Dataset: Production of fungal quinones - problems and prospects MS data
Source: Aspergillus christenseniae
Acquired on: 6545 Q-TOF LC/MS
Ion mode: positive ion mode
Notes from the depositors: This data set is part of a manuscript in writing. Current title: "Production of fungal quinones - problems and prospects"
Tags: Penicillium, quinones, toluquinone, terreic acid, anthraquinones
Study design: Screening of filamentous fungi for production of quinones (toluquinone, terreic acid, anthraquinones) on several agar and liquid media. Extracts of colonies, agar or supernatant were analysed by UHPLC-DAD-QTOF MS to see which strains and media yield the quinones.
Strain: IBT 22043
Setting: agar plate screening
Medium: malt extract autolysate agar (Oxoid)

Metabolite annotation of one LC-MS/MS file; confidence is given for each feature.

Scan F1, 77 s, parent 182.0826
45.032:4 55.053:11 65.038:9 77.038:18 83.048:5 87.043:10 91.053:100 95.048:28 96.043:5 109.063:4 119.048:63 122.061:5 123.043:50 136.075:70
[M+H]+, C9H11NO3, NC(Cc1ccc(O)cc1)C(=O)O, Tyrosine [level 2]. (Carboxylic acids and derivatives).
Fragment ions: 136.075 C8H10NO+ tyrosine immonium; 123.043 C7H7O2+ loss of C2H5NO; 119.048 C8H7O+ loss of CH5NO2; 95.048 C6H7O+ from *c1ccc(O)cc1; 91.053 C7H7+ benzyl/tropylium; 77.038 C6H5+ phenyl

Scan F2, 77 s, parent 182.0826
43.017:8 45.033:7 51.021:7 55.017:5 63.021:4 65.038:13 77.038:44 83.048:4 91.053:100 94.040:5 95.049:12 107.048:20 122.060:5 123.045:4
Level 3: C9H11NO3 | [M+H]+ | Tyrosine or isomer | NC(Cc1ccc(O)cc1)C(=O)O. (Organic acids and derivatives / Carboxylic acids and derivatives).
Fragment ions: 107.048 C7H7O+ loss of C2H5NO2; 95.049 C6H7O+ loss of C3H5NO2; 91.053 C7H7+ loss of C2H5NO3; 77.038 C6H5+; 65.038 C5H5+

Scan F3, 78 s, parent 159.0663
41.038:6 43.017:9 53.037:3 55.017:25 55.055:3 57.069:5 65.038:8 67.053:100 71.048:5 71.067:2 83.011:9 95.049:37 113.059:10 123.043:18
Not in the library, but it fragments like Suberic acid (O=C(O)CCCCCCC(=O)O) offset by -16.0313 = -CH4. 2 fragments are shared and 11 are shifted. Likely C7H10O4, observed as [M+H]+. The link is tentative.
Fragment ions: 123.043 C7H7O2+ loss of 2 H2O; 113.059 C6H9O2+ loss of CH2O2; 95.049 C6H7O+ loss of CH2O2 + H2O; 83.011 C4H3O2+ loss of C3H8O2; 71.048 C4H7O+ loss of C3H4O3; 67.053 C5H7+ loss of C2H4O4; 57.069 C4H9+; 55.055 C4H7+; 55.017 C3H3O+; 53.037 C4H5+; 41.038 C3H5+
